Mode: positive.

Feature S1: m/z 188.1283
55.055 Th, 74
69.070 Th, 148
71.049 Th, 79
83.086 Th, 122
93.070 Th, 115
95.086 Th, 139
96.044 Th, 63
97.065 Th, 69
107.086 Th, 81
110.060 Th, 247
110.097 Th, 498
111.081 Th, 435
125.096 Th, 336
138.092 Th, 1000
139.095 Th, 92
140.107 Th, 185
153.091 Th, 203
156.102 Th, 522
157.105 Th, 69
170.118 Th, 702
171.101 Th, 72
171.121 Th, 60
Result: Ion C9H18NO3+, likely [M+H]+ of C9H17NO3; structure open. Estimated probability 0.96. It comes off at 2.4 min.
Assigned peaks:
171.101: C9H15O3+ loss of NH3
170.118: C9H16NO2+ loss of H2O
156.102: C8H14NO2+ loss of CH4O
153.091: C9H13O2+ loss of H2O + NH3
140.107: C8H14NO+ loss of CH4O2
138.092: C8H12NO+ loss of CH6O2
125.096: C8H13O+ loss of CH5NO2
111.081: C7H11O+ loss of C2H7NO2
110.097: C7H12N+ loss of C2H6O3
110.060: C6H8NO+ loss of C3H10O2
107.086: C8H11+ loss of CH7NO3
97.065: C6H9O+ loss of C3H9NO2
96.044: C5H6NO+ loss of C4H12O2
95.086: C7H11+ loss of C2H7NO3
93.070: C7H9+ loss of C2H9NO3
83.086: C6H11+ loss of C3H7NO3
71.049: C4H7O+ loss of C5H11NO2
69.070: C5H9+ loss of C4H9NO3
55.055: C4H7+ loss of C5H11NO3

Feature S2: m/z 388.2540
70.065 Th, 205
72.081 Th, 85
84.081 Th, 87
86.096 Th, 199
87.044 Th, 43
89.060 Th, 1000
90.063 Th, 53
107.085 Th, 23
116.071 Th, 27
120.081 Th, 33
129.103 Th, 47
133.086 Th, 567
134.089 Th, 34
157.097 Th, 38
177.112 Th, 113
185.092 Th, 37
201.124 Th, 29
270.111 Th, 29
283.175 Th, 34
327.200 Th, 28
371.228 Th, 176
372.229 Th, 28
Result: Composition C16H38NO9+; not identified further. Class: Organooxygen compounds. Estimated probability 0.99. It comes off at 2.5 min.
Assigned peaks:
371.228: C16H35O9+ loss of NH3
177.112: C8H17O4+
133.086: C6H13O3+
89.060: C4H9O2+
87.044: C4H7O2+

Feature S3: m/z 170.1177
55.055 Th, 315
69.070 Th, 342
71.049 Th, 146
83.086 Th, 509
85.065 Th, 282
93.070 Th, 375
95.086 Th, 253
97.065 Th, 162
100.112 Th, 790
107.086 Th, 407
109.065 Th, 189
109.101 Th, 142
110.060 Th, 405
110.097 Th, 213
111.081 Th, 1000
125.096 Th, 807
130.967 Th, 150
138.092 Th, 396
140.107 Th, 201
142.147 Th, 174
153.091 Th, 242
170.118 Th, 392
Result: Composition C9H16NO2+; not identified further. Estimated probability 1.00. It comes off at 2.5 min.
Assigned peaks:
170.118: precursor
153.091: C9H13O2+ loss of NH3
140.107: C8H14NO+ loss of CH2O
138.092: C8H12NO+ loss of CH4O
125.096: C8H13O+ loss of CH3NO
111.081: C7H11O+ loss of C2H5NO
110.097: C7H12N+ loss of C2H4O2
110.060: C6H8NO+ loss of C3H8O
109.101: C8H13+ loss of CH3NO2
109.065: C7H9O+ loss of C2H7NO
107.086: C8H11+ loss of CH5NO2
100.112: C6H14N+ loss of C3H2O2
97.065: C6H9O+ loss of C3H7NO
95.086: C7H11+ loss of C2H5NO2
93.070: C7H9+ loss of C2H7NO2
85.065: C5H9O+ loss of C4H7NO
83.086: C6H11+ loss of C3H5NO2
71.049: C4H7O+ loss of C5H9NO
69.070: C5H9+ loss of C4H7NO2
55.055: C4H7+ loss of C5H9NO2

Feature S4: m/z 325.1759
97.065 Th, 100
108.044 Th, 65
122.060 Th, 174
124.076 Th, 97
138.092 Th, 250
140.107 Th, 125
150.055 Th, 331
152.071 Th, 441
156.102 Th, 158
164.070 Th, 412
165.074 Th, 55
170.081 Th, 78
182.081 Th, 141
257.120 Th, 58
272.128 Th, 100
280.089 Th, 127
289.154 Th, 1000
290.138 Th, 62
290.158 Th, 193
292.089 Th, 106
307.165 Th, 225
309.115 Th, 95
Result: Ion C16H25N2O5+, likely [M+H]+ of C16H24N2O5; structure open. Estimated probability 0.74. It comes off at 2.7 min.
Assigned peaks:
307.165: C16H23N2O4+ loss of H2O
290.138: C16H20NO4+ loss of H2O + NH3
289.154: C16H21N2O3+ loss of 2 H2O
272.128: C16H18NO3+ loss of 2 H2O + NH3
182.081: C9H12NO3+ loss of C7H13NO2
170.081: C8H12NO3+ loss of C8H13NO2
164.070: C9H10NO2+ loss of C7H15NO3
156.102: C8H14NO2+ loss of C8H11NO3
152.071: C8H10NO2+ loss of C8H15NO3
150.055: C8H8NO2+ loss of C8H17NO3
140.107: C8H14NO+ loss of C8H11NO4
138.092: C8H12NO+ loss of C8H13NO4
124.076: C7H10NO+
122.060: C7H8NO+
108.044: C6H6NO+
97.065: C6H9O+

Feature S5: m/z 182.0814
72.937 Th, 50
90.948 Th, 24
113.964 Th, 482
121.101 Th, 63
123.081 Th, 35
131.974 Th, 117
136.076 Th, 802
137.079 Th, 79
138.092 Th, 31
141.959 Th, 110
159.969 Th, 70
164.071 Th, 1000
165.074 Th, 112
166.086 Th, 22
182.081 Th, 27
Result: Composition C9H12NO3+; not identified further. Possibly formed in the source. Estimated probability 0.99. It comes off at 2.7 min.
Assigned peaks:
182.081: precursor
164.071: C9H10NO2+ loss of H2O
136.076: C8H10NO+ loss of CH2O2

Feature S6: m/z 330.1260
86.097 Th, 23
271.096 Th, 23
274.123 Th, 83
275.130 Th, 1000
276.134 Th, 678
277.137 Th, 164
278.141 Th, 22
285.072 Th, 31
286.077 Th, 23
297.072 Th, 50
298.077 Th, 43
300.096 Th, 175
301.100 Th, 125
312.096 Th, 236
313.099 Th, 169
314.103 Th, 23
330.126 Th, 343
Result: Unknown. It comes off at 2.7 min.

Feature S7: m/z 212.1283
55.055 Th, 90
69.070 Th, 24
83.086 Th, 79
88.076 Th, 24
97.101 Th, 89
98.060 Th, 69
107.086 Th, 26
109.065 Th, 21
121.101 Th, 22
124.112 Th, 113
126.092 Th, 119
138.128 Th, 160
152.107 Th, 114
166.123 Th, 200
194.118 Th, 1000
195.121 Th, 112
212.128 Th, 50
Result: Ion C11H18NO3+, likely [M+H]+ of C11H17NO3; structure open. Estimated probability 0.85. It comes off at 2.9 min.
Assigned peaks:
212.128: precursor
194.118: C11H16NO2+ loss of H2O
166.123: C10H16NO+ loss of CH2O2
152.107: C9H14NO+ loss of C2H4O2
138.128: C9H16N+ loss of C2H2O3
126.092: C7H12NO+ loss of C4H6O2
124.112: C8H14N+ loss of C3H4O3
98.060: C5H8NO+ loss of C6H10O2
97.101: C7H13+ loss of C4H5NO3
83.086: C6H11+ loss of C5H7NO3
55.055: C4H7+ loss of C7H11NO3

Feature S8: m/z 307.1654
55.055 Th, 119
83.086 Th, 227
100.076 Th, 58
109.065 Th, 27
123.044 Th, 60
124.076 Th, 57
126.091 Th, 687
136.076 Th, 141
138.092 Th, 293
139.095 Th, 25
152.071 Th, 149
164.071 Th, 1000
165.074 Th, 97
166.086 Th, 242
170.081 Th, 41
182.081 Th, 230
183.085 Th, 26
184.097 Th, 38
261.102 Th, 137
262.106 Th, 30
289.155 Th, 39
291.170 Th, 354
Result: Best ion formula, uncertain: C16H23N2O4+. Estimated probability 0.51. It comes off at 2.9 min.
Assigned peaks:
182.081: C9H12NO3+ loss of C7H11NO
170.081: C8H12NO3+ loss of C8H11NO
166.086: C9H12NO2+ loss of C7H11NO2
164.071: C9H10NO2+ loss of C7H13NO2
152.071: C8H10NO2+ loss of C8H13NO2
138.092: C8H12NO+ loss of C8H11NO3
136.076: C8H10NO+ loss of C8H13NO3
126.091: C7H12NO+ loss of C9H11NO3
124.076: C7H10NO+ loss of C9H13NO3
123.044: C7H7O2+ loss of C9H16N2O2
100.076: C5H10NO+
83.086: C6H11+
55.055: C4H7+

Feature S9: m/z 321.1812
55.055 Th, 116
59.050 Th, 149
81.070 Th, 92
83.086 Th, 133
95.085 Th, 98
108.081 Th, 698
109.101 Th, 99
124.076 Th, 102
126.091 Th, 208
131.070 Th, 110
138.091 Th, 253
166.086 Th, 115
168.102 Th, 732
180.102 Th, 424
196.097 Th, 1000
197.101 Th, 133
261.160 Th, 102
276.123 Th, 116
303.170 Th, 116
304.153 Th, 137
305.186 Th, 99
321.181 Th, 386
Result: Best ion formula, uncertain: C17H25N2O4+. Estimated probability 0.78. It comes off at 3.2 min.
Assigned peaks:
321.181: precursor
304.153: C17H22NO4+ loss of NH3
303.170: C17H23N2O3+ loss of H2O
276.123: C15H18NO4+ loss of C2H7N
261.160: C15H21N2O2+ loss of C2H4O2
196.097: C10H14NO3+ loss of C7H11NO
180.102: C10H14NO2+ loss of C7H11NO2
168.102: C9H14NO2+ loss of C8H11NO2
166.086: C9H12NO2+ loss of C8H13NO2
138.091: C8H12NO+ loss of C9H13NO3
131.070: C6H11O3+ loss of C11H14N2O
126.091: C7H12NO+ loss of C10H13NO3
124.076: C7H10NO+ loss of C10H15NO3
109.101: C8H13+
108.081: C7H10N+
95.085: C7H11+
83.086: C6H11+
81.070: C6H9+
59.050: C3H7O+
55.055: C4H7+

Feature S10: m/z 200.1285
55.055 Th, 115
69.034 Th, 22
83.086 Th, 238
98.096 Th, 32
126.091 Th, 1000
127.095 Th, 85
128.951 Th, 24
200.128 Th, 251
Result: Ion C10H18NO3+, likely [M+H]+ of C10H17NO3; structure open. Estimated probability 0.96. It comes off at 3.3 min.
Assigned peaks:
200.128: precursor
126.091: C7H12NO+ loss of C3H6O2
83.086: C6H11+ loss of C4H7NO3
55.055: C4H7+ loss of C6H11NO3

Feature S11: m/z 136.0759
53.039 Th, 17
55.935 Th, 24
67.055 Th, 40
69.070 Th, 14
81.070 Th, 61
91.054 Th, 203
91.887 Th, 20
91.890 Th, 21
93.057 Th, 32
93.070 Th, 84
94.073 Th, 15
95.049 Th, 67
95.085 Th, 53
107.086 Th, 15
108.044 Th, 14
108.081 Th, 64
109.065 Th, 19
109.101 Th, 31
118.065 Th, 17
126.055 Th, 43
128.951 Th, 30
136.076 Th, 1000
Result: Composition C8H10NO+; not identified further. Estimated probability 1.00. It comes off at 3.3 min.
Assigned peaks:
136.076: precursor
118.065: C8H8N+ loss of H2O
109.065: C7H9O+ loss of HCN
108.081: C7H10N+ loss of CO
108.044: C6H6NO+ loss of C2H4
95.049: C6H7O+ loss of C2H3N
93.070: C7H9+ loss of HNCO
93.057: C6H7N+•
91.054: C7H7+ loss of CH3NO
81.070: C6H9+ loss of C2HNO
69.070: C5H9+ loss of C3HNO
67.055: C5H7+ loss of C3H3NO
53.039: C4H5+ loss of C4H5NO

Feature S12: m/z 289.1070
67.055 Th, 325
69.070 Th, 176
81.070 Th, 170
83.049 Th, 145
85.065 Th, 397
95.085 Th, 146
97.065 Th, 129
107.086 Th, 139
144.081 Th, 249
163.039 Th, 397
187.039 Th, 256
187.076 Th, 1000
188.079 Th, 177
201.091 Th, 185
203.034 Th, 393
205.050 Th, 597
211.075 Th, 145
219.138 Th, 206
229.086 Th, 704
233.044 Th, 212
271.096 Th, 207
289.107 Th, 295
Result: Composition C16H17O5+; not identified further. Estimated probability 1.00. It comes off at 3.3 min.
Assigned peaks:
289.107: precursor
271.096: C16H15O4+ loss of H2O
233.044: C12H9O5+ loss of C4H8
229.086: C14H13O3+ loss of C2H4O2
211.075: C14H11O2+ loss of C2H6O3
205.050: C11H9O4+ loss of C5H8O
203.034: C11H7O4+ loss of C5H10O
201.091: C13H13O2+ loss of C3H4O3
187.076: C12H11O2+ loss of C4H6O3
187.039: C11H7O3+ loss of C5H10O2
163.039: C9H7O3+ loss of C7H10O2
107.086: C8H11+ loss of C8H6O5
97.065: C6H9O+ loss of C10H8O4
95.085: C7H11+ loss of C9H6O5
85.065: C5H9O+
83.049: C5H7O+
81.070: C6H9+
69.070: C5H9+
67.055: C5H7+

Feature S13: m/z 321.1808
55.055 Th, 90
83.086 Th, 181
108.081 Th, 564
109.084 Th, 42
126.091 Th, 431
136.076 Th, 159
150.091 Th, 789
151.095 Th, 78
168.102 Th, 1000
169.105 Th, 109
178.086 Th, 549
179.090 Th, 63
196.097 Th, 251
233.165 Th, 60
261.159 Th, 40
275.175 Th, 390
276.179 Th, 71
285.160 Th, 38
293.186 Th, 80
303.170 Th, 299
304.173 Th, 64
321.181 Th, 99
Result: Composition C17H25N2O4+; not identified further. Estimated probability 1.00. It comes off at 3.3 min.
Assigned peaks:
321.181: precursor
303.170: C17H23N2O3+ loss of H2O
293.186: C16H25N2O3+ loss of CO
275.175: C16H23N2O2+ loss of CH2O2
233.165: C14H21N2O+ loss of C3H4O3
196.097: C10H14NO3+ loss of C7H11NO
178.086: C10H12NO2+ loss of C7H13NO2
168.102: C9H14NO2+ loss of C8H11NO2
150.091: C9H12NO+ loss of C8H13NO3
136.076: C8H10NO+ loss of C9H15NO3
126.091: C7H12NO+ loss of C10H13NO3
108.081: C7H10N+
83.086: C6H11+
55.055: C4H7+

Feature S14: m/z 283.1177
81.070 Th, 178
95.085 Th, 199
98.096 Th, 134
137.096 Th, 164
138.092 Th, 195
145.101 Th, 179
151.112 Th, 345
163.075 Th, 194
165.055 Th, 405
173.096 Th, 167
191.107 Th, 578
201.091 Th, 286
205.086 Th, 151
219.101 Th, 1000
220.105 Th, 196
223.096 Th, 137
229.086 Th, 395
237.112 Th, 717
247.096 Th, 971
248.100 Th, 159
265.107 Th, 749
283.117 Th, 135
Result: Ion C14H19O6+, likely [M+H]+ of C14H18O6; structure open. Estimated probability 0.93. It comes off at 3.4 min.
Assigned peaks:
283.117: precursor
265.107: C14H17O5+ loss of H2O
247.096: C14H15O4+ loss of 2 H2O
237.112: C13H17O4+ loss of CH2O2
229.086: C14H13O3+ loss of 3 H2O
223.096: C12H15O4+ loss of C2H4O2
219.101: C13H15O3+ loss of CH2O2 + H2O
205.086: C12H13O3+ loss of C2H6O3
201.091: C13H13O2+ loss of CH6O4
191.107: C12H15O2+ loss of C2H4O4
173.096: C12H13O+ loss of C2H6O5
165.055: C9H9O3+ loss of C5H10O3
163.075: C10H11O2+ loss of C4H8O4
151.112: C10H15O+ loss of C4H4O5
145.101: C11H13+ loss of C3H6O6
137.096: C9H13O+ loss of C5H6O5
95.085: C7H11+ loss of C7H8O6
81.070: C6H9+

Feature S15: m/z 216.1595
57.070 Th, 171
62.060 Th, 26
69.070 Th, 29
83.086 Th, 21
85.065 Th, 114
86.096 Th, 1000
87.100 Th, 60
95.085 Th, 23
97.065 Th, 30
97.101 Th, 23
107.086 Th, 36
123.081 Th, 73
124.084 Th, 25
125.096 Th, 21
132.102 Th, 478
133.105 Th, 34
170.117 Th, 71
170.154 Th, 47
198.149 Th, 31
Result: Ion C11H22NO3+, likely [M+H]+ of C11H21NO3; structure open. Estimated probability 0.98. It comes off at 3.5 min.
Assigned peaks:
170.154: C10H20NO+ loss of CH2O2
170.117: C9H16NO2+ loss of C2H6O
132.102: C6H14NO2+ loss of C5H8O
123.081: C8H11O+ loss of C3H11NO2
86.096: C5H12N+ loss of C6H10O3
85.065: C5H9O+ loss of C6H13NO2
57.070: C4H9+ loss of C7H13NO3

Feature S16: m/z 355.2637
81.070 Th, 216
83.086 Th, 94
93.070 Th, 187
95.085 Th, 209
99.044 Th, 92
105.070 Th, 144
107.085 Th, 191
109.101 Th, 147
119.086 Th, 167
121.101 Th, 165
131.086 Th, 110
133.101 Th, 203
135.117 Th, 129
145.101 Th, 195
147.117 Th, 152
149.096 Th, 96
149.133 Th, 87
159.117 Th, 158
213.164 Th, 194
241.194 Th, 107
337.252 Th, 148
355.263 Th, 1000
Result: Composition C24H35O2+; not identified further. Class: Steroids and steroid derivatives. Estimated probability 1.00. It comes off at 3.5 min.
Assigned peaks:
355.263: precursor
337.252: C24H33O+ loss of H2O
241.194: C18H25+ loss of C6H10O2
213.164: C16H21+ loss of C8H14O2
159.117: C12H15+ loss of C12H20O2
149.133: C11H17+
149.096: C10H13O+
147.117: C11H15+
145.101: C11H13+
135.117: C10H15+
133.101: C10H13+
131.086: C10H11+
121.101: C9H13+
119.086: C9H11+
109.101: C8H13+
107.085: C8H11+
105.070: C8H9+
99.044: C5H7O2+
95.085: C7H11+
93.070: C7H9+
83.086: C6H11+
81.070: C6H9+

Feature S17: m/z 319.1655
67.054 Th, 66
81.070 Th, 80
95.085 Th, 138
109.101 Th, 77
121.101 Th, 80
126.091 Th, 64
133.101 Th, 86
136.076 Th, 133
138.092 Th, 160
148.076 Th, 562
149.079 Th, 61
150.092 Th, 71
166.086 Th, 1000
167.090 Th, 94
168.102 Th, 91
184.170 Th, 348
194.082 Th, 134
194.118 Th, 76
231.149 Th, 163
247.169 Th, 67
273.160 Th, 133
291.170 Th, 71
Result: Composition C17H23N2O4+; not identified further. Estimated probability 0.99. It comes off at 3.6 min.
Assigned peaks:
291.170: C16H23N2O3+ loss of CO
273.160: C16H21N2O2+ loss of CH2O2
247.169: C16H23O2+ loss of CN2O2
231.149: C14H19N2O+ loss of C3H4O3
194.118: C11H16NO2+ loss of C6H7NO2
194.082: C10H12NO3+ loss of C7H11NO
168.102: C9H14NO2+ loss of C8H9NO2
166.086: C9H12NO2+ loss of C8H11NO2
150.092: C9H12NO+ loss of C8H11NO3
148.076: C9H10NO+ loss of C8H13NO3
138.092: C8H12NO+ loss of C9H11NO3
136.076: C8H10NO+ loss of C9H13NO3
133.101: C10H13+ loss of C7H10N2O4
126.091: C7H12NO+ loss of C10H11NO3
121.101: C9H13+ loss of C8H10N2O4
109.101: C8H13+
95.085: C7H11+
81.070: C6H9+
67.054: C5H7+

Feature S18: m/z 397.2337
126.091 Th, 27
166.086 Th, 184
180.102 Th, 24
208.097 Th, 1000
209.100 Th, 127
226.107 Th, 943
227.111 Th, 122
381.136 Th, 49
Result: Not annotated. It comes off at 3.8 min.

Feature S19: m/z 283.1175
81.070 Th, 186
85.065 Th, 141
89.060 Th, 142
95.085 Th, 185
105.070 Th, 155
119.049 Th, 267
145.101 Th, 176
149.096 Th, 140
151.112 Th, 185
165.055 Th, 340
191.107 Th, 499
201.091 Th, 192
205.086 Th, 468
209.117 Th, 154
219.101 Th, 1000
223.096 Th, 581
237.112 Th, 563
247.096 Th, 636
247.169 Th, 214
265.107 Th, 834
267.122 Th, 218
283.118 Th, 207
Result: Ion C14H19O6+, likely [M+H]+ of C14H18O6; structure open. Estimated probability 0.92. It comes off at 3.8 min.
Assigned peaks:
283.118: precursor
265.107: C14H17O5+ loss of H2O
247.096: C14H15O4+ loss of 2 H2O
237.112: C13H17O4+ loss of CH2O2
223.096: C12H15O4+ loss of C2H4O2
219.101: C13H15O3+ loss of CH2O2 + H2O
209.117: C12H17O3+ loss of C2H2O3
205.086: C12H13O3+ loss of C2H6O3
201.091: C13H13O2+ loss of CH6O4
191.107: C12H15O2+ loss of C2H4O4
165.055: C9H9O3+ loss of C5H10O3
151.112: C10H15O+ loss of C4H4O5
149.096: C10H13O+ loss of C4H6O5
145.101: C11H13+ loss of C3H6O6
119.049: C8H7O+ loss of C6H12O5
105.070: C8H9+ loss of C6H10O6
95.085: C7H11+ loss of C7H8O6
89.060: C4H9O2+ loss of C10H10O4
85.065: C5H9O+ loss of C9H10O5
81.070: C6H9+

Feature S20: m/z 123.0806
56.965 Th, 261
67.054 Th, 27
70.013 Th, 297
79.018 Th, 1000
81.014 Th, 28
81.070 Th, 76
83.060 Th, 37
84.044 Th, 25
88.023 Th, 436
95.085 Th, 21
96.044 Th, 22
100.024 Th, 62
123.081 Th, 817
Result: Ion C8H11O+, likely [M+H]+ of C8H10O; structure open. Estimated probability 0.99. It comes off at 3.9 min.
Assigned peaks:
123.081: precursor
81.070: C6H9+ loss of C2H2O
79.018: C5H3O+ loss of C3H8

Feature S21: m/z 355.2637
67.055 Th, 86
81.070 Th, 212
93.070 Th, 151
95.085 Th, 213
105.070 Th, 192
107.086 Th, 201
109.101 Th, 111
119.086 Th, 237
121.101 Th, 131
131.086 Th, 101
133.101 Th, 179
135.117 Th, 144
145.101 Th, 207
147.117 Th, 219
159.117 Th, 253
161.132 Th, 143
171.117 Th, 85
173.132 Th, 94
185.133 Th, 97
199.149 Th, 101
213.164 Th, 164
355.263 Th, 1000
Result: Composition C24H35O2+; not identified further. Class: Steroids and steroid derivatives. Possibly formed in the source. Estimated probability 1.00. It comes off at 4.0 min.
Assigned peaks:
355.263: precursor
213.164: C16H21+ loss of C8H14O2
199.149: C15H19+ loss of C9H16O2
185.133: C14H17+ loss of C10H18O2
173.132: C13H17+ loss of C11H18O2
171.117: C13H15+ loss of C11H20O2
161.132: C12H17+ loss of C12H18O2
159.117: C12H15+ loss of C12H20O2
147.117: C11H15+
145.101: C11H13+
135.117: C10H15+
133.101: C10H13+
131.086: C10H11+
121.101: C9H13+
119.086: C9H11+
109.101: C8H13+
107.086: C8H11+
105.070: C8H9+
95.085: C7H11+
93.070: C7H9+
81.070: C6H9+
67.055: C5H7+

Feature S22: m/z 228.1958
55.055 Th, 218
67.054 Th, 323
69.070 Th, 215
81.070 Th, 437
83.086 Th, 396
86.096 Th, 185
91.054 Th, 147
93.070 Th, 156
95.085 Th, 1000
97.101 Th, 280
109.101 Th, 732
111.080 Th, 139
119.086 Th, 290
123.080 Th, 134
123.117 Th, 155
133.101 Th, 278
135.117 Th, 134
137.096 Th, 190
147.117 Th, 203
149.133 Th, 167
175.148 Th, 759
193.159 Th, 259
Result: Composition C13H26NO2+; not identified further. Class: Fatty Acyls. Estimated probability 1.00. It comes off at 4.0 min.
Assigned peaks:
193.159: C13H21O+ loss of H2O + NH3
175.148: C13H19+ loss of 2 H2O + NH3
149.133: C11H17+ loss of C2H9NO2
147.117: C11H15+ loss of C2H11NO2
135.117: C10H15+ loss of C3H11NO2
133.101: C10H13+ loss of C3H13NO2
123.117: C9H15+ loss of C4H11NO2
123.080: C8H11O+ loss of C5H15NO
119.086: C9H11+ loss of C4H15NO2
111.080: C7H11O+ loss of C6H15NO
109.101: C8H13+ loss of C5H13NO2
97.101: C7H13+ loss of C6H13NO2
95.085: C7H11+ loss of C6H15NO2
93.070: C7H9+ loss of C6H17NO2
91.054: C7H7+ loss of C6H19NO2
86.096: C5H12N+ loss of C8H14O2
83.086: C6H11+ loss of C7H15NO2
81.070: C6H9+ loss of C7H17NO2
69.070: C5H9+ loss of C8H17NO2
67.054: C5H7+ loss of C8H19NO2
55.055: C4H7+ loss of C9H19NO2

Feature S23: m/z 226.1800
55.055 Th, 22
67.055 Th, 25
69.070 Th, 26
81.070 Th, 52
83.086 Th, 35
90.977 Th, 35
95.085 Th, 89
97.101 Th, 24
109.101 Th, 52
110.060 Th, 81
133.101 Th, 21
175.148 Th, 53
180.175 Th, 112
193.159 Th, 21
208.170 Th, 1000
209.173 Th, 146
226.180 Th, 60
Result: Ion C13H24NO2+, likely [M+H]+ of C13H23NO2; structure open. Estimated probability 0.71. It comes off at 4.0 min.
Assigned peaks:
226.180: precursor
208.170: C13H22NO+ loss of H2O
180.175: C12H22N+ loss of CH2O2
110.060: C6H8NO+ loss of C7H16O
109.101: C8H13+ loss of C5H11NO2
95.085: C7H11+ loss of C6H13NO2
81.070: C6H9+ loss of C7H15NO2

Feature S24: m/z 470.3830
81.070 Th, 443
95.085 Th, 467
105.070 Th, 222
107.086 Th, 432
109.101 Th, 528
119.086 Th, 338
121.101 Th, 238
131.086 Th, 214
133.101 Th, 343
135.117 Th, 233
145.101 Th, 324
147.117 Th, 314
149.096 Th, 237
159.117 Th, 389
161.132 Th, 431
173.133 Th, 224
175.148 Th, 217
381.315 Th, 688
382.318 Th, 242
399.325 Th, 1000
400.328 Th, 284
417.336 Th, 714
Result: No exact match. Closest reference: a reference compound, CCC1C(O)C2C(CC(O)C3(C)C(C(C)CC(C)C(=O)O)CCC23)C2(C)CCC(O)CC12 ([M+NH4]+ 468.3684), shifted by +2.0157 (+H2). So [M+NH4]+ of C27H48O5. Treat the relationship as a lead only. It comes off at 4.0 min.
Assigned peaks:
417.336: C27H45O3+ loss of 2 H2O + NH3
399.325: C27H43O2+ loss of H9NO3
175.148: C13H19+
173.133: C13H17+
161.132: C12H17+
159.117: C12H15+
147.117: C11H15+
145.101: C11H13+
135.117: C10H15+
133.101: C10H13+
131.086: C10H11+
121.101: C9H13+
119.086: C9H11+
109.101: C8H13+
107.086: C8H11+
105.070: C8H9+
95.085: C7H11+
81.070: C6H9+

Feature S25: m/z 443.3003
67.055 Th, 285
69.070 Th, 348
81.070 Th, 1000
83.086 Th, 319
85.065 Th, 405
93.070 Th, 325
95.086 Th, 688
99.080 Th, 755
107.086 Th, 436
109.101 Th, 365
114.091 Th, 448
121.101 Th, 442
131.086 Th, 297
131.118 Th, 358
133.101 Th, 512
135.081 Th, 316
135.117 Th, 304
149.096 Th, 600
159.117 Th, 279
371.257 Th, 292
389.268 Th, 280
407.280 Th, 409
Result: Composition C24H43O7+; not identified further. Another ion of the same compound would help confirm this. Estimated probability 0.94. It comes off at 4.1 min.
Assigned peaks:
407.280: C24H39O5+ loss of 2 H2O
389.268: C24H37O4+ loss of 3 H2O
371.257: C24H35O3+ loss of H8O4
159.117: C12H15+
149.096: C10H13O+
135.117: C10H15+
135.081: C9H11O+
133.101: C10H13+
131.086: C10H11+
121.101: C9H13+
109.101: C8H13+
107.086: C8H11+
99.080: C6H11O+
95.086: C7H11+
93.070: C7H9+
85.065: C5H9O+
83.086: C6H11+
81.070: C6H9+
69.070: C5H9+
67.055: C5H7+

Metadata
Sample origin: Homo sapiens
Acquired on: Q Exactive
Material: stool
Method: positive mode, Q Exactive
Clinical group: schizophrenia
Project: Schizophrenia and aging study
